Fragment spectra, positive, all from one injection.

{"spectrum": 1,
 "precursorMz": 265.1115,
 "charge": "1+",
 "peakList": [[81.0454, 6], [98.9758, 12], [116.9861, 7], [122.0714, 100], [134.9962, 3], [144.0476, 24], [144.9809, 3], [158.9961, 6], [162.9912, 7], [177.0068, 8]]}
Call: Ion formula C12H17N4OS+; adduct and structure open. Likely class: Diazines. Retention time: 25 s.

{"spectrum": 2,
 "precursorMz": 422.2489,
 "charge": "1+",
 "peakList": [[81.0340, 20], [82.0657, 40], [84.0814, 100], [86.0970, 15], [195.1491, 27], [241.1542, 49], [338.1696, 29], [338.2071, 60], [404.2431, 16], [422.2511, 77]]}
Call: Likely formula C18H35N3O8 ([M+H]+, ion C18H36N3O8+). Retention time: 23 s.

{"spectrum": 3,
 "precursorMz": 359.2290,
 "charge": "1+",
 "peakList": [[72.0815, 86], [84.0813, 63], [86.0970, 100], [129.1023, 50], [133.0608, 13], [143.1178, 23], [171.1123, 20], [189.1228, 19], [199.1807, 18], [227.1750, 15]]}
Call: Likely formula C16H30N4O5 ([M+H]+, ion C16H31N4O5+). Likely class: Polypeptides. Retention time: 44 s.

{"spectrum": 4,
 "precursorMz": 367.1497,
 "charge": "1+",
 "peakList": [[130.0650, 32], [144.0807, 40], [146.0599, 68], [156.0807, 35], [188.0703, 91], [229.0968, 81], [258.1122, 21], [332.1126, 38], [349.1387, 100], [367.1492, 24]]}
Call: Ion formula C17H23N2O7+; adduct and structure open. Retention time: 42 s.

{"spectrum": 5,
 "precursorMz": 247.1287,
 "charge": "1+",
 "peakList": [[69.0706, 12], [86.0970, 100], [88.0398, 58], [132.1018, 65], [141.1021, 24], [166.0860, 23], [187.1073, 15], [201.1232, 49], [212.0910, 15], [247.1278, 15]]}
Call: Likely formula C10H18N2O5 ([M+H]+, ion C10H19N2O5+). Retention time: 40 s.
Ranked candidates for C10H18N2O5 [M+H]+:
- beta-Aspartylleucine, CC(C)CC(NC(=O)CC(N)C(=O)O)C(=O)O (0.43)
- Asp-Ile, CCC(C)C(NC(=O)C(N)CC(=O)O)C(=O)O (0.03)
- none of these (0.54)

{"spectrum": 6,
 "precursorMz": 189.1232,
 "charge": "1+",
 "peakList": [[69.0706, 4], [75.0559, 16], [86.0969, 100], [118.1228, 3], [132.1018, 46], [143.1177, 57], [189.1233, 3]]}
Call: Likely formula C8H16N2O3 ([M+H]+, ion C8H17N2O3+). Likely class: Carboxylic acids and derivatives. Retention time: 37 s.
Ranked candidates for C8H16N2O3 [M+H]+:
- Gly-Ile, CCC(C)C(NC(=O)CN)C(=O)O (0.16)
- Gly-Leu, CC(C)CC(NC(=O)CN)C(=O)O (0.12)
- none of these (0.72)

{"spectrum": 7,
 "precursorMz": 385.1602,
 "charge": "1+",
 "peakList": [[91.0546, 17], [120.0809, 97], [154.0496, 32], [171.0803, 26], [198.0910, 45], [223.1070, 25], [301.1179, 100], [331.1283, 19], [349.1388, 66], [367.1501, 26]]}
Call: Likely formula C17H24N2O8 ([M+H]+, ion C17H25N2O8+). Retention time: 41 s.
Ranked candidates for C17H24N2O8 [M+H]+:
- O=C(O)CNC(=O)C(Cc1ccccc1)NCC(=O)C(O)C(O)C(O)CO (in silico) (0.09)
- O=C(O)CNC(=O)C(Cc1ccccc1)NCC1(O)OC(CO)C(O)C1O (in silico) (0.06)
- none of these (0.85)

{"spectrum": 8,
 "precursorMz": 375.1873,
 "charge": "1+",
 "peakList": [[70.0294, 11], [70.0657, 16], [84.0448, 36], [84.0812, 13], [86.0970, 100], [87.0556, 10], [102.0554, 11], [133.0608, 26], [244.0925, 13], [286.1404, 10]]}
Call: Likely formula C15H26N4O7 ([M+H]+, ion C15H27N4O7+). Retention time: 44 s.

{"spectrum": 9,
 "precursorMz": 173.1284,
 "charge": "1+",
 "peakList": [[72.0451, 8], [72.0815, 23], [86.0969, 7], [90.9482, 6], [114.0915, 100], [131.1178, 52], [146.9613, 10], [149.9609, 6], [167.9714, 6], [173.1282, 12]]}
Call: Likely formula C8H16N2O2 ([M+H]+, ion C8H17N2O2+). Retention time: 28 s.
Ranked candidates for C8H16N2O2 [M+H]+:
- N-(4-acetamidobutyl)acetamide, CC(=O)NCCCCNC(C)=O (0.30)
- none of these (0.70)

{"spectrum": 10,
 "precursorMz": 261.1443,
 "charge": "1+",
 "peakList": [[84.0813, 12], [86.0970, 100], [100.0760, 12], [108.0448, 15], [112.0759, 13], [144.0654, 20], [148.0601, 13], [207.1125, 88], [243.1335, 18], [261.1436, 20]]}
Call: Ion formula C11H21N2O5+; adduct and structure open. Retention time: 21 s.

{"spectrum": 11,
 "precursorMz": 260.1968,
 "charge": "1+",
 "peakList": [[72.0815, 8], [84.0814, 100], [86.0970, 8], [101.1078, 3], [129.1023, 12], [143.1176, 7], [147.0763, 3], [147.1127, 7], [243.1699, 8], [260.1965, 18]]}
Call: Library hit: H-Lys-Leu-OH; C12H25N3O3; [M+H]+; CC(C)CC(NC(=O)C(N)CCCCN)C(=O)O. Ambiguous: Lysyl-Isoleucine (CCC(C)C(NC(=O)C(N)CCCCN)C(=O)O) fits too. Belongs to Carboxylic acids and derivatives. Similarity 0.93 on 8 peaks. Retention time: 22 s.

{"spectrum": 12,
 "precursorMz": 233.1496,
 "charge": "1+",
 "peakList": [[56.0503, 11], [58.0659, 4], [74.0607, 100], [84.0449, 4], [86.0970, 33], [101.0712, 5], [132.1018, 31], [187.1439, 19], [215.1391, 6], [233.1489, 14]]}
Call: Ion formula C10H21N2O4+; adduct and structure open. Retention time: 37 s.

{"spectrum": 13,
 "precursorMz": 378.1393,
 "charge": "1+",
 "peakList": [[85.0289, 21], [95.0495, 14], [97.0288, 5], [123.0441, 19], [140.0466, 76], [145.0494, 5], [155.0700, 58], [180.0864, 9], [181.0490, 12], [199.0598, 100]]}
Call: [M+NH4]+ of C15H20O10: Glucosyringic acid, COc1cc(C(=O)O)cc(OC)c1OC1OC(CO)C(O)C(O)C1O, or an isomer much like it. Likely class: Tannins. Retention time: 39 s.
Ranked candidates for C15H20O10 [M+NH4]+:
- Glucosyringic acid, COc1cc(C(=O)O)cc(OC)c1OC1OC(CO)C(O)C(O)C1O (0.40)
- Benzoic acid + 1O, 2MeO, O-Hex, COc1cc(C(=O)OC2OC(CO)C(O)C(O)C2O)cc(OC)c1O (0.12)
- none of these (0.48)

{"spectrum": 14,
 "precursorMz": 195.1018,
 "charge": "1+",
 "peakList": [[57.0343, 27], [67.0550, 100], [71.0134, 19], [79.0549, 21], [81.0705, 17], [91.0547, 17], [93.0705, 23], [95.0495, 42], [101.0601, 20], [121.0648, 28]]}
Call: Likely formula C11H14O3 ([M+H]+, ion C11H15O3+). Retention time: 29 s.

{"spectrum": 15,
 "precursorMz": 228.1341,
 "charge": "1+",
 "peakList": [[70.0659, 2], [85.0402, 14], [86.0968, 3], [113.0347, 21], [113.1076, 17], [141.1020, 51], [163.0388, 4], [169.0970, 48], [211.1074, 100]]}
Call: Likely formula C10H17N3O3 ([M+H]+, ion C10H18N3O3+). Likely class: Carboxylic acids and derivatives. Retention time: 41 s.
Ranked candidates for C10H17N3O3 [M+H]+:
- Cordycedipeptide A, CCC(C)C1NC(=O)C(CC(N)=O)NC1=O (0.39)
- CC(C)CC1NC(=O)C(CC(N)=O)NC1=O (0.20)
- none of these (0.41)

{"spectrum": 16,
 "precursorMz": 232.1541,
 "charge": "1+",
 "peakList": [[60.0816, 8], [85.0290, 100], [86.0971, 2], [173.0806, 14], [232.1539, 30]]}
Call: Lipid: CAR 4:0 (C11H21NO4, [M+H]+). Retention time: 39 s.

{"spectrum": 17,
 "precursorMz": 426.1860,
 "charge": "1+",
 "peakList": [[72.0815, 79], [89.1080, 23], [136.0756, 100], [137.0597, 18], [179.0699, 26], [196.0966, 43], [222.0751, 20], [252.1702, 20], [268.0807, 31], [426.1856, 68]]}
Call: Ion formula C19H28N3O8+; adduct and structure open. This ion alone may not settle the call. Retention time: 37 s.

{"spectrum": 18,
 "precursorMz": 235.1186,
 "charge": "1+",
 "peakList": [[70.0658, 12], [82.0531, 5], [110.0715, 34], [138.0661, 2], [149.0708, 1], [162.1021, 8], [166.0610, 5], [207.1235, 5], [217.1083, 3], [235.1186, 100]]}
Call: [M+H]+, C11H14N4O2, O=C1NC(Cc2cnc[nH]2)C(=O)N2CCCC12, Cyclo(his-pro) [level 2]. Compound class: Organic acids and derivatives / Carboxylic acids and derivatives. Retention time: 20 s.

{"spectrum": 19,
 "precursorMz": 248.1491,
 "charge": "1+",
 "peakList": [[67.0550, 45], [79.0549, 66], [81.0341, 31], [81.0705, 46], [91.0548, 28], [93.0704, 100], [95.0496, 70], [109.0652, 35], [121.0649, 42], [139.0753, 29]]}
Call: Likely formula C11H18O5 ([M+NH4]+, ion C11H22NO5+). Retention time: 26 s.

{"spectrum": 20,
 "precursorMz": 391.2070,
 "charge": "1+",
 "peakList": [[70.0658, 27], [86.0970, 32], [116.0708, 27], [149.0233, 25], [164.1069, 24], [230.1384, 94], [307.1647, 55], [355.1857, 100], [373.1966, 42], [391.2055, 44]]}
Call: Likely formula C17H30N2O8 ([M+H]+, ion C17H31N2O8+). Likely class: Carboxylic acids and derivatives. Retention time: 43 s.
Ranked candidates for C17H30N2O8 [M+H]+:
- CC(C)CC(NCC(=O)C(O)C(O)C(O)CO)C(=O)N1CCCC1C(=O)O (in silico) (0.15)
- none of these (0.85)

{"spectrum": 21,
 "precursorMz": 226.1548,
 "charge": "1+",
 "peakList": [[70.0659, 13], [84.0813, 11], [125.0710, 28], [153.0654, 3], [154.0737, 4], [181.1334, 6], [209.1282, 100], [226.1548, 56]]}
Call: Likely formula C11H19N3O2 ([M+H]+, ion C11H20N3O2+). Likely class: Carboxylic acids and derivatives. Retention time: 21 s.
Ranked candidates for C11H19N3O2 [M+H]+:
- NCCCCC1NC(=O)C2CCCN2C1=O (0.30)
- none of these (0.70)

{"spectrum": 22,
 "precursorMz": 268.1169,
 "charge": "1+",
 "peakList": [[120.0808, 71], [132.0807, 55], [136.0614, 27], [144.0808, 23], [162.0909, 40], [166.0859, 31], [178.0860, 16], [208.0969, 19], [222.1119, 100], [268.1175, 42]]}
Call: Likely formula C13H17NO5 ([M+H]+, ion C13H18NO5+). Likely class: Carboxylic acids and derivatives. Retention time: 34 s.

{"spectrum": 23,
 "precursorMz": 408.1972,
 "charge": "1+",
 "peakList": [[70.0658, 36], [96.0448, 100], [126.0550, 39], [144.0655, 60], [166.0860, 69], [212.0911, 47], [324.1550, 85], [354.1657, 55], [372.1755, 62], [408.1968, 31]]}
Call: Likely formula C16H29N3O9 ([M+H]+, ion C16H30N3O9+). Retention time: 36 s.

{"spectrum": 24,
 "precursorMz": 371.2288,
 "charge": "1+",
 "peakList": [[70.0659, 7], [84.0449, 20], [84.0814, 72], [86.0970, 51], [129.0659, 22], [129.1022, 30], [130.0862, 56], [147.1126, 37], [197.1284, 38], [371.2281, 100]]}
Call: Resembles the [M+H]+ spectrum of PyroGlu-Pro-Lys (NCCCCC(NC(=O)C1CCCN1C(=O)C1CCC(=O)N1)C(=O)O, m/z 355.1976); the precursor differs by +CH4. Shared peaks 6, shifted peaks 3. Formula C17H30N4O5, [M+H]+. The link is tentative. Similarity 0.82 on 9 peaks. Retention time: 40 s.

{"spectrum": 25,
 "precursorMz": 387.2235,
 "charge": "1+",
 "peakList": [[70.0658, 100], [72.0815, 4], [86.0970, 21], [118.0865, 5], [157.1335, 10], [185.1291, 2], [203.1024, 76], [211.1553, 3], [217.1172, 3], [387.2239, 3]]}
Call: Likely formula C17H30N4O6 ([M+H]+, ion C17H31N4O6+). Likely class: Polypeptides. Retention time: 43 s.

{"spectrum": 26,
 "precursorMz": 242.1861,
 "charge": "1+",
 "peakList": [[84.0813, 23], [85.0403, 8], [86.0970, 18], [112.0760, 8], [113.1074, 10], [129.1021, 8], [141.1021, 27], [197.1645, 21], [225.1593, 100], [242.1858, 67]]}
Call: Likely formula C12H23N3O2 ([M+H]+, ion C12H24N3O2+). Retention time: 38 s.
Ranked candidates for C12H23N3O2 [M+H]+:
- 3-(4-aminobutyl)-6-(2-methylpropyl)piperazine-2,5-dione, CC(C)CC1NC(=O)C(CCCCN)NC1=O (0.40)
- 3-(4-aminobutyl)-6-[(2S)-butan-2-yl]piperazine-2,5-dione, CCC(C)C1NC(=O)C(CCCCN)NC1=O (in silico) (0.10)
- none of these (0.50)

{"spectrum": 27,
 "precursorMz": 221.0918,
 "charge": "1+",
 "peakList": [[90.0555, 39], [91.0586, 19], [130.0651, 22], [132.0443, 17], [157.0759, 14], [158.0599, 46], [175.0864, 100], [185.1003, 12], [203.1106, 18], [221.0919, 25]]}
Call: Likely formula C11H12N2O3 ([M+H]+, ion C11H13N2O3+). Retention time: 35 s.
Ranked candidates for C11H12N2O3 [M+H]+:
- Oxindolylalanine, NC(CC1C(=O)Nc2ccccc21)C(=O)O (0.48)
- 2-amino-3-(3-hydroxyindol-3-yl)propanoic acid, NC(CC1(O)C=Nc2ccccc21)C(=O)O (0.04)
- 2-(3-amino-2-oxo-3,4-dihydro-1H-quinolin-4-yl)acetic acid, NC1C(=O)Nc2ccccc2C1CC(=O)O (0.04)
- none of these (0.44)

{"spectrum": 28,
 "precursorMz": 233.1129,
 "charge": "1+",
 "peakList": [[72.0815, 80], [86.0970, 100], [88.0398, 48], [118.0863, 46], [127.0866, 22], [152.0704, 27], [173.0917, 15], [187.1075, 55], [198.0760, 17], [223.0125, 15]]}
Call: Level 3: related to the [M+H]+ ion of aspartylleucine, CC(C)CC(NC(=O)C(N)CC(=O)O)C(=O)O, with -CH2 (-14.0157 Da). 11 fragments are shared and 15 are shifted. Likely C9H16N2O5, observed as [M+H]+. The scaffold is a hypothesis. Retention time: 23 s.

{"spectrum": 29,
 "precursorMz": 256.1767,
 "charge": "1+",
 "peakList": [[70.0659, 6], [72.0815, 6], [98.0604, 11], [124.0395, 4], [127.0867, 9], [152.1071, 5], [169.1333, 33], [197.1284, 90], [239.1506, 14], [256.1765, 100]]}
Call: Likely formula C11H21N5O2 ([M+H]+, ion C11H22N5O2+). Likely class: Carboxylic acids and derivatives. Retention time: 29 s.
Ranked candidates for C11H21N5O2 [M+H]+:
- CC(C)C1NC(=O)C(CCCNC(=N)N)NC1=O (in silico) (0.18)
- none of these (0.82)

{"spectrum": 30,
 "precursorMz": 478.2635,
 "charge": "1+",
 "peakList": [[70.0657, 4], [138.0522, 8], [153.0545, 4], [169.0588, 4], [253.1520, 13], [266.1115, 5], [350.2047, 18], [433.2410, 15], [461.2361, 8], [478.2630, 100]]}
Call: Likely formula C21H37N5O6 ([M+Na]+, ion C21H37N5NaO6+). Retention time: 43 s.

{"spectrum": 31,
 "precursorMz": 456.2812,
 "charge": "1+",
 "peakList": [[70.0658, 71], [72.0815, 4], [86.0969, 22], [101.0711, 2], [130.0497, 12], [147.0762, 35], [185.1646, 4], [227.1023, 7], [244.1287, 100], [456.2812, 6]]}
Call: Ion formula C21H38N5O6+; adduct and structure open. Retention time: 43 s.

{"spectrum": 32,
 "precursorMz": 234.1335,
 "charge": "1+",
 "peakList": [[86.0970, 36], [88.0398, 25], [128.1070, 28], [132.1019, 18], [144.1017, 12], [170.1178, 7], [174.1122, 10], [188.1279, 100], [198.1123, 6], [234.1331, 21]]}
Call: Likely formula C10H19NO5 ([M+H]+, ion C10H20NO5+). Likely class: Carboxylic acids and derivatives. Retention time: 22 s.
Ranked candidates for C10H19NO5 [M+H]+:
- CC(C)CC(NCC(O)CC(=O)O)C(=O)O (in silico) (0.16)
- CC(C)CC(NCCC(O)C(=O)O)C(=O)O (0.11)
- none of these (0.73)

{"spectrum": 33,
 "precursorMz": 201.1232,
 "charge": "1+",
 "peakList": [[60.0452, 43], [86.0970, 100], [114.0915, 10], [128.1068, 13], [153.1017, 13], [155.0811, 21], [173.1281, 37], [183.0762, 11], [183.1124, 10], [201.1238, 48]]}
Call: Ion formula C9H17N2O3+; adduct and structure open. Likely class: Carboxylic acids and derivatives. May be an in-source fragment. Retention time: 39 s.

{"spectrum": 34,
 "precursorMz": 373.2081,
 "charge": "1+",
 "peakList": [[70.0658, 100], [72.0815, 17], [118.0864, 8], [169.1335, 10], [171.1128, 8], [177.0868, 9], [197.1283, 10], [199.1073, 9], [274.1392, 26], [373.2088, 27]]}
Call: Likely formula C16H28N4O6 ([M+H]+, ion C16H29N4O6+). Likely class: Polypeptides. Retention time: 28 s.
Ranked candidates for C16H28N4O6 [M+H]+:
- CC(C)C(N)C(=O)N1CCCC1C(=O)NC(C(=O)NCC(=O)O)C(C)O (in silico) (0.15)
- none of these (0.85)

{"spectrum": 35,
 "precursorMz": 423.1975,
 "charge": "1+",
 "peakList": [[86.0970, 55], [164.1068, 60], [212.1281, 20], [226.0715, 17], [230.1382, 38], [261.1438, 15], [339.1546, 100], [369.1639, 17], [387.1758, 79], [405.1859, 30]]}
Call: Likely formula C17H30N2O10 ([M+H]+, ion C17H31N2O10+). Likely class: Carboxylic acids and derivatives. Retention time: 25 s.
Ranked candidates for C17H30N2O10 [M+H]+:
- CC(C)CC(NCC(=O)C(O)C(O)C(O)CO)C(=O)NC(CCC(=O)O)C(=O)O (in silico) (0.14)
- N-Fructosyl isoleucylglutamate, CCC(C)C(NCC1(O)OCC(O)C(O)C1O)C(=O)NC(CCC(=O)O)C(=O)O (0.05)
- CCC(C)C(NCC(=O)C(O)C(O)C(O)CO)C(=O)NC(CCC(=O)O)C(=O)O (in silico) (0.03)
- none of these (0.78)

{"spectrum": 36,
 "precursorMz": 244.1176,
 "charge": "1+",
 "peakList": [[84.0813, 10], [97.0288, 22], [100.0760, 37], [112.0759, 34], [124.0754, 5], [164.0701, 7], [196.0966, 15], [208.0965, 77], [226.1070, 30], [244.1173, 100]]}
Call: Ion formula C11H18NO5+; adduct and structure open. Likely class: Organooxygen compounds. Retention time: 33 s.
Ranked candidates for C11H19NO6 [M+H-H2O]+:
- O=C1CCCCN1CC1(O)OC(CO)C(O)C1O (in silico) (0.09)
- O=C1CCCCN1CC1(O)OCC(O)C(O)C1O (in silico) (0.04)
- none of these (0.87)

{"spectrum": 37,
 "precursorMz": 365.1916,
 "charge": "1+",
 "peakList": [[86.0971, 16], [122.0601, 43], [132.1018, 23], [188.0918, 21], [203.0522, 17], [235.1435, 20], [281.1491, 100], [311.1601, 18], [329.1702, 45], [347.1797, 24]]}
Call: Likely formula C15H28N2O8 ([M+H]+, ion C15H29N2O8+). Likely class: Carboxylic acids and derivatives. Retention time: 38 s.

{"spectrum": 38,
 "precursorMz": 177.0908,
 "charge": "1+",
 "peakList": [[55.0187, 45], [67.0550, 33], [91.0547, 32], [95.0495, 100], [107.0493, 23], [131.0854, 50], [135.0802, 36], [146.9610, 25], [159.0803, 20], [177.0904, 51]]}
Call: Ion formula C11H13O2+; adduct and structure open. Retention time: 30 s.

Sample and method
Mass spectrometer: Orbitrap
Sample: run type: pooled QC
